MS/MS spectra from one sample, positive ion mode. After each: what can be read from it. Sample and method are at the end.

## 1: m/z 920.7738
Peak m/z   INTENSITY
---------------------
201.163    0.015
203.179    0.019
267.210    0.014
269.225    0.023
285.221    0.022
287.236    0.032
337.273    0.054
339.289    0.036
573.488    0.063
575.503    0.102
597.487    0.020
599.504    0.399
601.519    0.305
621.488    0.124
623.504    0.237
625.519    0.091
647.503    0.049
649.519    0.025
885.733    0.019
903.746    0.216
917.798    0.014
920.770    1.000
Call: Level 3: TG 56:8 | C59H98O6 | [M+NH4]+. Retention time: 10.0 min.
Peak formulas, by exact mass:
920.770 precursor
903.746 C59H99O6+ loss of NH3
885.733 C59H97O5+ loss of H2O + NH3
649.519 C43H69O4+
647.503 C43H67O4+
625.519 C41H69O4+
623.504 C41H67O4+
621.488 C41H65O4+
601.519 C39H69O4+
599.504 C39H67O4+
597.487 C39H65O4+
575.503 C37H67O4+
573.488 C37H65O4+
339.289 C21H39O3+
337.273 C21H37O3+
287.236 C20H31O+
285.221 C20H29O+
269.225 C20H29+
203.179 C15H23+

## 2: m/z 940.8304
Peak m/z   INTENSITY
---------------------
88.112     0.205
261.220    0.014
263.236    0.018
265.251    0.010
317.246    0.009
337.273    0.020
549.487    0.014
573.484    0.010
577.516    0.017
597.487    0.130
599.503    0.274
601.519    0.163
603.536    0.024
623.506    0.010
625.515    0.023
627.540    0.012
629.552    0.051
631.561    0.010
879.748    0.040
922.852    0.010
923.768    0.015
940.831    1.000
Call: Composition C60H110NO6+; not identified further. Class: Glycerolipids. Confidence 0.92. Retention time: 10.1 min.
Peak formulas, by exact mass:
940.831 precursor
629.552 C41H73O4+
625.515 C41H69O4+
603.536 C39H71O4+
601.519 C39H69O4+
599.503 C39H67O4+
597.487 C39H65O4+
577.516 C37H69O4+
549.487 C35H65O4+
337.273 C21H37O3+
263.236 C18H31O+
261.220 C18H29O+

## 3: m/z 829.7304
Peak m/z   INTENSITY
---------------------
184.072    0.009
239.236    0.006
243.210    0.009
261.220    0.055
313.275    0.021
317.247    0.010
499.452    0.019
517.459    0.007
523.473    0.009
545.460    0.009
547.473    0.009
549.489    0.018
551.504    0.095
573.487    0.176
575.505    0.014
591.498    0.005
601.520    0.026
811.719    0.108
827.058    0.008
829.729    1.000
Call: C53H97O6+; most likely C53H96O6 as [M+H]+. No structure assigned. Class: Glycerolipids. Confidence 0.99. Retention time: 10.2 min.
Peak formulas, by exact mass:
829.729 precursor
811.719 C53H95O5+ loss of H2O
601.520 C39H69O4+
575.505 C37H67O4+
573.487 C37H65O4+
551.504 C35H67O4+
549.489 C35H65O4+
547.473 C35H63O4+
523.473 C33H63O4+
499.452 C34H59O2+
317.247 C21H33O2+
313.275 C19H37O3+
261.220 C18H29O+
243.210 C18H27+

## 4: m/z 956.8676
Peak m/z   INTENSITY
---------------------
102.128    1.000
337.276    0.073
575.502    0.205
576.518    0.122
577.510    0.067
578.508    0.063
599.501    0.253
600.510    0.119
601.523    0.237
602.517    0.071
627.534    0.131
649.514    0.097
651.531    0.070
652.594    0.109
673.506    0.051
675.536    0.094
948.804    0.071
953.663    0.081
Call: Composition C61H114NO6+; not identified further. Class: Glycerolipids. Confidence 0.98. Retention time: 10.2 min.
Peak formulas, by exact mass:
627.534 C41H71O4+
602.517 C38H68NO4+
600.510 C39H68O4+•
599.501 C39H67O4+
576.518 C33H70NO6+
575.502 C37H67O4+

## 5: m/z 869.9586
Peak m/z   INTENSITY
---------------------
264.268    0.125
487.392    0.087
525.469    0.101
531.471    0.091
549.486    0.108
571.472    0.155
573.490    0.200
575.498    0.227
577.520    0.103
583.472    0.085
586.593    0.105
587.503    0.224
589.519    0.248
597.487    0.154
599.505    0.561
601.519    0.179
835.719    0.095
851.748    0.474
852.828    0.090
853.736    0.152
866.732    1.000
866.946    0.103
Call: Unassigned. Retention time: 10.3 min.

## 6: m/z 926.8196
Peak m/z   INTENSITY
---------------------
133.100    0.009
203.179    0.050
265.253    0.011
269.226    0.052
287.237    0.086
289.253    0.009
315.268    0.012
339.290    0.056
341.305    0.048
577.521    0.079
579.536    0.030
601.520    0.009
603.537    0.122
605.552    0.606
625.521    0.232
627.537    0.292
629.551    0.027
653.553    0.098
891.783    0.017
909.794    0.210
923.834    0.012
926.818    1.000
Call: Composition C59H108NO6+; not identified further. Class: Glycerolipids. Confidence 0.99. Retention time: 10.6 min.
Peak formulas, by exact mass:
926.818 precursor
909.794 C59H105O6+ loss of NH3
653.553 C43H73O4+
629.551 C41H73O4+
627.537 C41H71O4+
625.521 C41H69O4+
603.537 C39H71O4+
579.536 C37H71O4+
341.305 C21H41O3+
339.290 C21H39O3+
287.237 C20H31O+
269.226 C20H29+
203.179 C15H23+

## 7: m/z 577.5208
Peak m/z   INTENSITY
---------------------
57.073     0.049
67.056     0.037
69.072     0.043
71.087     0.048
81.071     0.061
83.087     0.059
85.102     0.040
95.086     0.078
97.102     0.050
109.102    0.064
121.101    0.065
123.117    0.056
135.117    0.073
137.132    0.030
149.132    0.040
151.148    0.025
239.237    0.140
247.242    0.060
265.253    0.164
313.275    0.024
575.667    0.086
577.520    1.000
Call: Composition C37H69O4+; not identified further. Class: Glycerolipids. Confidence 1.00. Retention time: 10.6 min.
Peak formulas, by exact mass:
577.520 precursor
313.275 C19H37O3+
265.253 C18H33O+
247.242 C18H31+
239.237 C16H31O+
151.148 C11H19+
149.132 C11H17+
137.132 C10H17+
135.117 C10H15+
123.117 C9H15+
121.101 C9H13+
109.102 C8H13+
97.102 C7H13+
95.086 C7H11+

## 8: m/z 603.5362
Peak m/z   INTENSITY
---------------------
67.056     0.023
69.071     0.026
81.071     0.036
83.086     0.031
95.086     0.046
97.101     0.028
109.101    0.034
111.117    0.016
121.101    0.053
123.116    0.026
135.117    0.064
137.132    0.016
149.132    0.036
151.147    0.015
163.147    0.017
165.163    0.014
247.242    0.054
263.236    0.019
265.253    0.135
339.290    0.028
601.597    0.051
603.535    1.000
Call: C39H71O4+; most likely C39H72O5 as [M+H-H2O]+. No structure assigned. Class: Glycerolipids. Confidence 0.92. Retention time: 10.6 min.
Peak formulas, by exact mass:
603.535 precursor
339.290 C21H39O3+
265.253 C18H33O+
263.236 C18H31O+
247.242 C18H31+
165.163 C12H21+
163.147 C12H19+
151.147 C11H19+
149.132 C11H17+
137.132 C10H17+
135.117 C10H15+
123.116 C9H15+
121.101 C9H13+
111.117 C8H15+
109.101 C8H13+
97.101 C7H13+
95.086 C7H11+
83.086 C6H11+

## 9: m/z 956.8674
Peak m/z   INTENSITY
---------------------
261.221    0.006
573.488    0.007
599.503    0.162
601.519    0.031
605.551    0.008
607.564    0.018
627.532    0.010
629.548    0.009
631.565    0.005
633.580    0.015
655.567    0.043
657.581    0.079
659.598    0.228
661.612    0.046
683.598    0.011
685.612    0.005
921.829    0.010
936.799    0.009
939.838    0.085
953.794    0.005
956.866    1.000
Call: Level 3: TG 58:4 | C61H110O6 | [M+NH4]+. Retention time: 11.0 min.
Peak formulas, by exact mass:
956.866 precursor
939.838 C61H111O6+ loss of NH3
921.829 C61H109O5+ loss of H2O + NH3
683.598 C45H79O4+
661.612 C43H81O4+
659.598 C43H79O4+
657.581 C43H77O4+
655.567 C43H75O4+
633.580 C41H77O4+
629.548 C41H73O4+
627.532 C41H71O4+
607.564 C39H75O4+
601.519 C39H69O4+
599.503 C39H67O4+

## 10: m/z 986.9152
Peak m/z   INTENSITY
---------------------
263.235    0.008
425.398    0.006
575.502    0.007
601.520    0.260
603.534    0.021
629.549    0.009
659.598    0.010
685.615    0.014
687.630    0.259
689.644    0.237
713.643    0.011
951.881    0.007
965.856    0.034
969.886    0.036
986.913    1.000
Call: Lipid: TG 60:3 (C63H116O6, [M+NH4]+). Retention time: 11.3 min.
Peak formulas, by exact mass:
986.913 precursor
969.886 C63H117O6+ loss of NH3
713.643 C47H85O4+
689.644 C45H85O4+
687.630 C45H83O4+
685.615 C45H81O4+
603.534 C39H71O4+
601.520 C39H69O4+

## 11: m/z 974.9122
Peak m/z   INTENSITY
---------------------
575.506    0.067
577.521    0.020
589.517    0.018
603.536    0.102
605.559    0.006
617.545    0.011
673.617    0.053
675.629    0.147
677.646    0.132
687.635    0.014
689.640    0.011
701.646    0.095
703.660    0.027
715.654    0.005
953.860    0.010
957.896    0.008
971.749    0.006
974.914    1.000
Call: Composition C62H120NO6+; not identified further. Class: Glycerolipids. Confidence 1.00. Retention time: 11.5 min.
Peak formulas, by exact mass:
974.914 precursor
703.660 C46H87O4+
701.646 C46H85O4+
689.640 C45H85O4+
677.646 C44H85O4+
675.629 C44H83O4+
603.536 C39H71O4+
589.517 C38H69O4+
577.521 C37H69O4+
575.506 C37H67O4+

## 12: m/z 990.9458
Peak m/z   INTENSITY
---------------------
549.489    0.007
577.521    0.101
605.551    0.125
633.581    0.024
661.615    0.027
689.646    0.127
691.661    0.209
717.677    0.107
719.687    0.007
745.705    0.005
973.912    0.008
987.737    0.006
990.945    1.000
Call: [M+NH4]+ of TG 60:1, C63H120O6 (rule-based lipid annotation). Retention time: 11.9 min.
Peak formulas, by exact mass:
990.945 precursor
717.677 C47H89O4+
691.661 C45H87O4+
689.646 C45H85O4+
661.615 C43H81O4+
633.581 C41H77O4+
605.551 C39H73O4+
577.521 C37H69O4+

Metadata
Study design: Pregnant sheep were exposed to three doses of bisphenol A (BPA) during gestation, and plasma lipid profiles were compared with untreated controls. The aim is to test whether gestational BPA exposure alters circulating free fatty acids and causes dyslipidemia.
Run type: pooled QC
Data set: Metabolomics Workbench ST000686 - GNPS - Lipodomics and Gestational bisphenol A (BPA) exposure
Keywords: Metabolomics Workbench, ST000686, MS analysis
